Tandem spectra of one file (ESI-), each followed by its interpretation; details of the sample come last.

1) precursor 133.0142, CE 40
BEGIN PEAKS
133.014, 369 precursor
115.004, 1000 C4H3O4- loss of H2O
96.970, 239
87.009, 262 C3H3O3- loss of CH2O2
78.959, 92
71.014, 870 C3H3O2- loss of CH2O3
59.014, 158 C2H3O2- loss of C2H2O3
END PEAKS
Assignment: Ion formula C4H5O5-; adduct and structure open. Confidence 1.00. Retention 20.4 min.

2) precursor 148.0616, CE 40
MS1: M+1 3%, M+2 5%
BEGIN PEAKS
148.062, 136 precursor
130.051, 92 C5H8NO3- loss of H2O
120.067, 1000 C4H10NO3- loss of CO
101.024, 65 C4H5O3- loss of CH5NO
100.040, 101 C4H6NO2- loss of CH4O2
89.025, 82 C3H5O3- loss of C2H5NO
88.041, 118 C3H6NO2- loss of C2H4O2
86.025, 188 C3H4NO2- loss of C2H6O2
72.046, 184 C3H6NO- loss of C2H4O3
70.030, 711 C3H4NO- loss of C2H6O3
69.985, 66
59.014, 78 C2H3O2- loss of C3H7NO2
58.996, 65
END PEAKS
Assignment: Ion formula C5H10NO4-; adduct and structure open. Confidence 1.00. Retention 20.2 min.

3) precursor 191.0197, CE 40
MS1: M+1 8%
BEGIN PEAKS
191.020, 51 precursor
130.087, 49
129.020, 45 C5H5O4- loss of CH2O3
111.009, 1000 C5H3O3- loss of CH4O4
87.009, 419 C3H3O3-
85.030, 325 C4H5O2-
59.014, 146 C2H3O2- acetate or sugar cross-ring ion
57.034, 49 C3H5O-
END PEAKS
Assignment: C6H8O7, seen as [M-H]-. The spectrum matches Citric acid, O=C(O)CC(O)(CC(=O)O)C(=O)O (MSI level 2). Compound class: Organic acids and derivatives / Carboxylic acids and derivatives. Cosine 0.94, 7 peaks. Retention 20.5 min.

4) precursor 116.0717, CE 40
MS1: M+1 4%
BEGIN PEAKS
116.072, 1000 precursor
77.905, 25
74.025, 26 C2H4NO2- loss of C3H6
73.030, 27 C3H5O2- loss of C2H5N
END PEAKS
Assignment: Ion formula C5H10NO2-; adduct and structure open. Confidence 0.98. Retention 20.3 min.

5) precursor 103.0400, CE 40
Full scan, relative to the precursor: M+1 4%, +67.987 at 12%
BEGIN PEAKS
103.040, 918 precursor
101.024, 229
85.030, 370 C4H5O2- loss of H2O
73.030, 472 C3H5O2- loss of CH2O
72.009, 43
59.014, 902 C2H3O2- loss of C2H4O
57.034, 1000 C3H5O- loss of CH2O2
END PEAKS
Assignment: Ion formula C4H7O3-; adduct and structure open. Confidence 1.00. Retention 20.2 min.

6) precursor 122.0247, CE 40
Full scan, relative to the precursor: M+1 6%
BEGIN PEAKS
122.025, 396 precursor
78.035, 1000 C5H4N- loss of CO2
END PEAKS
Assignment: Likely formula C6H5NO2 ([M-H]-, ion C6H4NO2-). Confidence 0.98. Retention 20.7 min.
Possible structures for C6H5NO2 [M-H]- (probability): nicotinic acid, O=C(O)c1cccnc1, p=41%; Isonicotinic acid, O=C(O)c1ccncc1, p=12%; 5-cyanopenta-2,4-dienoic acid, N#CC=CC=CC(=O)O, p=3%; none of these, p=44%

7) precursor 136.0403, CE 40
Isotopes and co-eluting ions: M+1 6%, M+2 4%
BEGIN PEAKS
136.041, 208 precursor
108.045, 162 C6H6NO- loss of CO
93.046, 46
93.035, 111 C6H5O- loss of HNCO
92.051, 1000 C6H6N- loss of CO2
END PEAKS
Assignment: Likely formula C7H7NO2 ([M-H]-, ion C7H6NO2-). Confidence 0.98. Retention 20.6 min.
Possible structures for C7H7NO2 [M-H]- (probability): 2-Aminobenzoic acid, Nc1ccccc1C(=O)O, p=5%; N-hydroxy-N-phenylformamide, O=CN(O)c1ccccc1, p=3%; 4-aminobenzoic acid, Nc1ccc(C(=O)O)cc1, p=3%; none of these, p=89%

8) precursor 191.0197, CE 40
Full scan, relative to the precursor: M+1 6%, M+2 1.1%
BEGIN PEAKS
129.019, 62 C5H5O4- loss of CH2O3
111.009, 1000 C5H3O3- loss of CH4O4
87.009, 463 C3H3O3-
85.030, 367 C4H5O2-
59.014, 78
57.034, 55 C3H5O-
END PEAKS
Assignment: C6H8O7, seen as [M-H]-. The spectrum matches Citric acid, O=C(O)CC(O)(CC(=O)O)C(=O)O (MSI level 2). Compound class: Organic acids and derivatives > Carboxylic acids and derivatives. Retention 20.3 min.

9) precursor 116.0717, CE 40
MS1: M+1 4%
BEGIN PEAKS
116.072, 1000 precursor
74.025, 62 C2H4NO2- loss of C3H6
59.014, 25 C2H3O2- loss of C3H7N
58.922, 24
END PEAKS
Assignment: Ion formula C5H10NO2-; adduct and structure open. Confidence 1.00. Retention 20.5 min.

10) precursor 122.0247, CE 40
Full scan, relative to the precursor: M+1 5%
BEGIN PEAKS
122.025, 461 precursor
94.030, 62 C5H4NO- loss of CO
78.035, 1000 C5H4N- loss of CO2
END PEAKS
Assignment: Likely formula C6H5NO2 ([M-H]-, ion C6H4NO2-). Confidence 0.97. Retention 20.5 min.
Possible structures for C6H5NO2 [M-H]- (probability): nicotinic acid, O=C(O)c1cccnc1, p=36%; Isonicotinic acid, O=C(O)c1ccncc1, p=5%; Picolinic acid, O=C(O)c1ccccn1, p=3%; none of these, p=56%

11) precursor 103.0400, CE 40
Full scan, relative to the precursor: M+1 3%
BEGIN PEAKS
103.040, 922 precursor
101.024, 174
99.057, 48
85.030, 333 C4H5O2- loss of H2O
73.030, 452 C3H5O2- loss of CH2O
59.014, 904 C2H3O2- loss of C2H4O
57.034, 1000 C3H5O- loss of CH2O2
END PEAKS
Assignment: Ion formula C4H7O3-; adduct and structure open. Confidence 1.00. Retention 20.6 min.

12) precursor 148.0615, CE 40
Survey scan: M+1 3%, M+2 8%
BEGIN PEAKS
120.067, 1000 C4H10NO3- loss of CO
100.040, 88 C4H6NO2- loss of CH4O2
88.041, 114 C3H6NO2- loss of C2H4O2
86.025, 158 C3H4NO2- loss of C2H6O2
72.046, 284 C3H6NO- loss of C2H4O3
70.030, 790 C3H4NO- loss of C2H6O3
END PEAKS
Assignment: Ion formula C5H10NO4-; adduct and structure open. Confidence 1.00. Retention 20.5 min.

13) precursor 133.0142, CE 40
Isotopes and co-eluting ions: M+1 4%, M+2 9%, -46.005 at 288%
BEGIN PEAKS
133.014, 344 precursor
115.004, 1000 C4H3O4- loss of H2O
90.124, 67
89.025, 174 C3H5O3- loss of CO2
87.009, 201 C3H3O3- loss of CH2O2
86.070, 130
85.066, 121
72.993, 105 C2HO3- loss of C2H4O2
71.014, 690 C3H3O2- loss of CH2O3
69.080, 58
59.014, 91 C2H3O2- loss of C2H2O3
END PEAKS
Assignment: Ion formula C4H5O5-; adduct and structure open. Confidence 1.00. Retention 20.2 min.

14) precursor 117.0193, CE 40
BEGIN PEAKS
117.019, 270 precursor
99.046, 47
99.009, 86 C4H3O3- loss of H2O
97.927, 41
75.009, 354 C2H3O3- loss of C2H2O
74.025, 116
73.030, 1000 C3H5O2- loss of CO2
72.009, 74
71.050, 600
59.014, 691 C2H3O2- loss of C2H2O2
END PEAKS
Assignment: Ion formula C4H5O4-; adduct and structure open. Confidence 1.00. Retention 20.5 min.

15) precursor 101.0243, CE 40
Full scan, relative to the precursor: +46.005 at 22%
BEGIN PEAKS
101.024, 1000 precursor
73.030, 660 C3H5O2- loss of CO
59.014, 335 C2H3O2- loss of C2H2O
58.030, 389
57.034, 532 C3H5O- loss of CO2
55.004, 263
END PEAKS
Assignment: Likely formula C4H6O3 ([M-H]-, ion C4H5O3-). Confidence 0.98. Retention 20.6 min.
Possible structures for C4H6O3 [M-H]- (probability): 2-Oxobutyric acid, CCC(=O)C(=O)O, p=48%; 1-hydroperoxybut-3-en-2-one, C=CC(=O)COO, p=9%; none of these, p=43%

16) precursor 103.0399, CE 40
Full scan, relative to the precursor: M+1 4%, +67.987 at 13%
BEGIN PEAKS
103.040, 932 precursor
101.024, 234
85.030, 464 C4H5O2- loss of H2O
73.030, 420 C3H5O2- loss of CH2O
59.014, 750 C2H3O2- loss of C2H4O
57.034, 1000 C3H5O- loss of CH2O2
END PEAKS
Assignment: Ion formula C4H7O3-; adduct and structure open. Confidence 1.00. Retention 20.4 min.

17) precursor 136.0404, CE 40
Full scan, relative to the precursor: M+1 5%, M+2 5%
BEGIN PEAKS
136.040, 292 precursor
108.045, 146 C6H6NO- loss of CO
93.054, 48
93.046, 43
93.035, 96 C6H5O- loss of HNCO
92.051, 1000 C6H6N- loss of CO2
END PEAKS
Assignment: Likely formula C7H7NO2 ([M-H]-, ion C7H6NO2-). Confidence 0.98. Retention 20.4 min.
Possible structures for C7H7NO2 [M-H]- (probability): 2-Aminobenzoic acid, Nc1ccccc1C(=O)O, p=5%; N-hydroxy-N-phenylformamide, O=CN(O)c1ccccc1, p=3%; 4-aminobenzoic acid, Nc1ccc(C(=O)O)cc1, p=3%; none of these, p=89%

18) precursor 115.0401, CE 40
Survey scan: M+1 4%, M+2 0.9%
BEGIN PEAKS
115.040, 1000 precursor
97.029, 159 C5H5O2- loss of H2O
74.025, 337
73.041, 248
71.050, 922 C4H7O- loss of CO2
59.014, 406 C2H3O2- loss of C3H4O
END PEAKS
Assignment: Likely formula C5H8O3 ([M-H]-, ion C5H7O3-). Confidence 0.99. Retention 20.7 min.
Possible structures for C5H8O3 [M-H]- (probability): 5-oxopentanoate, O=CCCCC(=O)O, p=12%; 4-hydroxypent-3-enoic acid, CC(O)=CCC(=O)O, p=5%; none of these, p=83%

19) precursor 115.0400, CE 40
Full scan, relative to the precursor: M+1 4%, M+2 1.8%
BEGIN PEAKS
115.040, 1000 precursor
97.029, 157 C5H5O2- loss of H2O
87.056, 118
74.025, 287
73.041, 302
71.050, 677 C4H7O- loss of CO2
71.014, 112 C3H3O2- loss of C2H4O
59.014, 500 C2H3O2- loss of C3H4O
END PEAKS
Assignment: Likely formula C5H8O3 ([M-H]-, ion C5H7O3-). Confidence 0.98. Retention 20.5 min.
Possible structures for C5H8O3 [M-H]- (probability): 5-oxopentanoate, O=CCCCC(=O)O, p=12%; 4-hydroxypent-3-enoic acid, CC(O)=CCC(=O)O, p=5%; none of these, p=83%

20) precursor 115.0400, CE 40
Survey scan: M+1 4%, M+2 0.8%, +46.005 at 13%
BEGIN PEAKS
115.040, 1000 precursor
74.025, 615
73.041, 246
71.050, 950 C4H7O- loss of CO2
71.014, 253 C3H3O2- loss of C2H4O
59.014, 363 C2H3O2- loss of C3H4O
52.050, 114
END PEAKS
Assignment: Likely formula C5H8O3 ([M-H]-, ion C5H7O3-). Confidence 0.96. Retention 20.2 min.
Possible structures for C5H8O3 [M-H]- (probability): 5-oxopentanoate, O=CCCCC(=O)O, p=34%; none of these, p=66%

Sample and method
Species: Mus musculus
Acquired on: Thermo Q Exactive Orbitrap
Preparation in this study: T cells washed with saline, extracted in 80% methanol with three freeze-thaw cycles, overnight at -20 C; supernatant analysed by HILIC (XBridge Amide) LC-MS/MS on Q Exactive Orbitrap, polarity switching.
This injection: material: T cells; extract: 80% methanol; chromatography: HILIC; XBridge Amide (100 x 4.6mm,3.5um)
Accession: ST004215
